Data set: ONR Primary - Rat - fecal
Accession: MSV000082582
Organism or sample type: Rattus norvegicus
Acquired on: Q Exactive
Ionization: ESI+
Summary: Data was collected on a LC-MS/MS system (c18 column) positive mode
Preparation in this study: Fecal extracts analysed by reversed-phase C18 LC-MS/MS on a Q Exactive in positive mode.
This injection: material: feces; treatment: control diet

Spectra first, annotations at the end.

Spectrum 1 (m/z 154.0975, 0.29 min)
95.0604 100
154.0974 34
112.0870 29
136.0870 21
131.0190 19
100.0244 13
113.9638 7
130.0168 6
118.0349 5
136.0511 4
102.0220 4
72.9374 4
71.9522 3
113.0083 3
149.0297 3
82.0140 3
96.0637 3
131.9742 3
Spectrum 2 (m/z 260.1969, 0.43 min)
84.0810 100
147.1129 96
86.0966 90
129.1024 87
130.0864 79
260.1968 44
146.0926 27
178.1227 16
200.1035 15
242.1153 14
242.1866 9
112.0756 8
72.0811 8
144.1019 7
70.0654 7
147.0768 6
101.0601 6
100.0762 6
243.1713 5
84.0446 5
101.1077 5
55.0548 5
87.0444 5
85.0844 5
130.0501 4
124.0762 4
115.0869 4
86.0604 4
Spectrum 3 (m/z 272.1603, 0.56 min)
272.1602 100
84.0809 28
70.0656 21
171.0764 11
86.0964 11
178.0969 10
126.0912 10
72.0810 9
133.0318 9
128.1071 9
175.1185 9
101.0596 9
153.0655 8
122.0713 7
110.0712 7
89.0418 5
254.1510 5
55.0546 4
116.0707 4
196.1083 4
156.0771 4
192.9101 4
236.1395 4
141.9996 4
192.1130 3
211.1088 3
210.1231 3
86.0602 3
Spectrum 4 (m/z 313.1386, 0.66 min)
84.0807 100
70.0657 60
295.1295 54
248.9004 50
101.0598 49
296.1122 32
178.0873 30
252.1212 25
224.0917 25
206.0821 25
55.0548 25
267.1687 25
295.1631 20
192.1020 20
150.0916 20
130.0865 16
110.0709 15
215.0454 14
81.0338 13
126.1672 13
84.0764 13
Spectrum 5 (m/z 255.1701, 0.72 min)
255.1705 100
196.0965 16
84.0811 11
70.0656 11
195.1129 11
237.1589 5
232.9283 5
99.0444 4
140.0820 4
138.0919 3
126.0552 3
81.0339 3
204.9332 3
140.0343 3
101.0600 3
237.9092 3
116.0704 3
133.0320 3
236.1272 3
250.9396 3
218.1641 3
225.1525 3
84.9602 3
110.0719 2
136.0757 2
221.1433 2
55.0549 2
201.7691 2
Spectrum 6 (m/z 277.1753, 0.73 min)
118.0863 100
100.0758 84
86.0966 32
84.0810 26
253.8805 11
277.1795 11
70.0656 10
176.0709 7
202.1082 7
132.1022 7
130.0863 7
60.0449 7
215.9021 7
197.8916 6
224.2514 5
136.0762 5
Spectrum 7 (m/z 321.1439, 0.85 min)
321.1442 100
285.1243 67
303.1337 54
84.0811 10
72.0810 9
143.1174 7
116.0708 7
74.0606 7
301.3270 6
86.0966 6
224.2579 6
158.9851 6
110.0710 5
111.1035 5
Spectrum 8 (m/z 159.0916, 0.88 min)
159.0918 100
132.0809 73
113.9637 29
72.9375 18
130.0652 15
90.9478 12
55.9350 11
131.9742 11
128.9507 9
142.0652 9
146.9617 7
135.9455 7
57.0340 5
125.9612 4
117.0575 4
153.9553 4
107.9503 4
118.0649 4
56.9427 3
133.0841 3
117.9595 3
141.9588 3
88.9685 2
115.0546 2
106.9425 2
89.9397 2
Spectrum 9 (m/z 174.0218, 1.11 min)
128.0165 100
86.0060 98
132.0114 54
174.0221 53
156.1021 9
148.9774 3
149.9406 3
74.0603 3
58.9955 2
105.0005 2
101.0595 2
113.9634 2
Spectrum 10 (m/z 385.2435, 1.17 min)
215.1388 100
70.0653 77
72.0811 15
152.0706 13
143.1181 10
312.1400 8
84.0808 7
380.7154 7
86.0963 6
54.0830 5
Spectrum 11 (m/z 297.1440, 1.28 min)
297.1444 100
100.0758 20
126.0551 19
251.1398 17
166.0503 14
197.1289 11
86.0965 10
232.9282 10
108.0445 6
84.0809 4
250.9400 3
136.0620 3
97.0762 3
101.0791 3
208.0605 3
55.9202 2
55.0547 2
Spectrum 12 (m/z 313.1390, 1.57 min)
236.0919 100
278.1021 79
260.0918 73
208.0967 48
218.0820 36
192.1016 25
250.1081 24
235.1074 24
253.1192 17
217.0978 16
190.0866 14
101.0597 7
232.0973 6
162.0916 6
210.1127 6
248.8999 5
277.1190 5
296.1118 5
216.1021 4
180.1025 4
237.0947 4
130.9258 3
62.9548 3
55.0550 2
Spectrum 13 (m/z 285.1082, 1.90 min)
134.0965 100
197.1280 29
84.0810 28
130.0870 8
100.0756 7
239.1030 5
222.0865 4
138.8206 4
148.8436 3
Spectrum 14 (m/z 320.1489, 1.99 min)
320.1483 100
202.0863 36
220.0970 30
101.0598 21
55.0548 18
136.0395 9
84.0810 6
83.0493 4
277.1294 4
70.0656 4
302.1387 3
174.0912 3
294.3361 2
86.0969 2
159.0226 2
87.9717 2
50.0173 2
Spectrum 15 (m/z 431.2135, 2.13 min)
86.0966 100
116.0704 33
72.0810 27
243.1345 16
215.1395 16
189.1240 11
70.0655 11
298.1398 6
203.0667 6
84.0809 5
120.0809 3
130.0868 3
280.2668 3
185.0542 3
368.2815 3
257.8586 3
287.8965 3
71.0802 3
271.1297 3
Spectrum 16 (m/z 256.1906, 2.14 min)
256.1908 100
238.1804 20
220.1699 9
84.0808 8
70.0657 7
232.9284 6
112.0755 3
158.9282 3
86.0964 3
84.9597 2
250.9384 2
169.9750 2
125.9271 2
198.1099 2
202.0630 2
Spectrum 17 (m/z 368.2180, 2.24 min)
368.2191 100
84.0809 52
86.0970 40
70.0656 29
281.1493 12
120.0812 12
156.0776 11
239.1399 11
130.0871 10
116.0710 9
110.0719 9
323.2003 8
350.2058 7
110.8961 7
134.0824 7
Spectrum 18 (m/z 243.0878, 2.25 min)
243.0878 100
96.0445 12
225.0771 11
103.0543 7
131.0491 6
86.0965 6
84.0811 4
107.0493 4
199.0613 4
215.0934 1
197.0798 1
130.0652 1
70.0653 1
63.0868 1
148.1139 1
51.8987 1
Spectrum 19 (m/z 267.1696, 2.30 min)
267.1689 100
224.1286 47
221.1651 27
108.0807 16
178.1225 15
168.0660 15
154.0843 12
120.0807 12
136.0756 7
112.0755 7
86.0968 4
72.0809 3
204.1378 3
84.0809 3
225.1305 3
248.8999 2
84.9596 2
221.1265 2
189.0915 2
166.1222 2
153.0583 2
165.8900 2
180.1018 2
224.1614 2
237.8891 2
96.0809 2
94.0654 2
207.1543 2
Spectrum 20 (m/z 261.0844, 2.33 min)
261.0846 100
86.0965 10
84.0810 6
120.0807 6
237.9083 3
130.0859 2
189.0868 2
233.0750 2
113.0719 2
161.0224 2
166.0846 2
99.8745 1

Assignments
1 (154.0975): Ion formula C7H12N3O+; adduct and structure open. Another ion of the same compound would help confirm this.
2 (260.1969): Peaks explained: 147.1129 C6H15N2O2+, 84.0810 C5H10N+. Ion formula C12H26N3O3+; adduct and structure open. Likely class: Carboxylic acids and derivatives.
3 (272.1603): Tentative composition C12H22N3O4+.
4 (313.1386): Tentative composition C14H21N2O6+.
5 (255.1701): Assigned ions: 196.0965 C10H14NO3+, 195.1129 C10H15N2O2+, 84.0811 C5H10N+, 70.0656 C4H8N+. Tentative composition C13H23N2O3+.
6 (277.1753): Main product ions: 118.0863 C5H12NO2+, 100.0758 C5H10NO+, 86.0966 C5H12N+, 84.0810 C5H10N+. Likely formula C12H24N2O5 ([M+H]+, ion C12H25N2O5+). Likely class: Carboxylic acids and derivatives.
7 (321.1439): Likely formula C16H20N2O5 ([M+H]+, ion C16H21N2O5+).
Chance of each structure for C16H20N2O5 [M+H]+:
Cc1ncc(CO)c(Cc2nc(C)c(O)c(CO)c2CO)c1O (0.33)
CC1=C(O)C(=CO)C(CO)=CN1Cc1cnc(C)c(O)c1CO (0.13)
Cc1ncc(CO)c(CO)c1Oc1c(C)ncc(CO)c1CO (0.08)
Cc1ncc(Cc2nc(C)c(O)c(CO)c2CO)c(CO)c1O (0.04)
Cc1ncc(COCc2c(CO)cnc(C)c2O)c(CO)c1O (0.03)
not listed (0.39)
8 (159.0916): Ion formula C10H11N2+; adduct and structure open.
9 (174.0218): Peaks explained: 132.0114 C4H6NO2S+, 128.0165 C5H6NOS+, 86.0060 C3H4NS+. Likely formula C6H7NO3S ([M+H]+, ion C6H8NO3S+).
Chance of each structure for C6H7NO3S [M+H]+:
CC(=O)C1=NC(C(=O)O)CS1 (in silico) (0.21)
7-oxo-4-thia-1-azabicyclo[3.2.0]heptane-2-carboxylic acid, O=C(O)C1CSC2CC(=O)N21 (0.07)
not listed (0.72)
10 (385.2435): Likely formula C18H32N4O5 ([M+H]+, ion C18H33N4O5+).
Chance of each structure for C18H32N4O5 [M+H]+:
CCC(C)C(NC(=O)CN)C(=O)N1CCCC1C(=O)NC(C(=O)O)C(C)C (in silico) (0.13)
CC(C)CC(NC(=O)CN)C(=O)N1CCCC1C(=O)NC(C(=O)O)C(C)C (in silico) (0.05)
not listed (0.82)
11 (297.1440): Tentative composition C14H21N2O5+.
12 (313.1390): Assigned ions: 278.1021 C14H16NO5+, 260.0918 C14H14NO4+, 236.0919 C12H14NO4+. Likely formula C14H20N2O6 ([M+H]+, ion C14H21N2O6+).
13 (285.1082): Peaks explained: 197.1280 C10H17N2O2+, 134.0965 C9H12N+, 84.0810 C5H10N+. Ion C12H17N2O6+; neutral C12H16N2O6, RDBE 6; structure open.
14 (320.1489): Assigned ions: 220.0970 C12H14NO3+, 202.0863 C12H12NO2+, 136.0395 C7H6NO2+, 101.0598 C5H9O2+, 84.0810 C5H10N+, 55.0548 C4H7+. Tentative composition C17H22NO5+.
15 (431.2135): Likely formula C18H30N4O8 ([M+H]+, ion C18H31N4O8+).
Chance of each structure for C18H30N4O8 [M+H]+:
CC(C)CC(NC(=O)C(CC(=O)O)NC(=O)C(N)CO)C(=O)N1CCCC1C(=O)O (in silico) (0.09)
CCC(C)C(NC(=O)C(CC(=O)O)NC(=O)C(N)CO)C(=O)N1CCCC1C(=O)O (in silico) (0.03)
not listed (0.88)
16 (256.1906): Ion formula C14H26NO3+; adduct and structure open.
17 (368.2180): Ion C18H30N3O5+; neutral C18H29N3O5, RDBE 6; structure open.
18 (243.0878): Assigned ions: 225.0771 C12H9N4O+, 96.0445 C5H6NO+. Tentative composition C12H11N4O2+.
19 (267.1696): Tentative composition C14H23N2O3+.
20 (261.0844): Ion formula C11H14N2NaO4+; adduct and structure open. Another ion of the same compound would help confirm this.
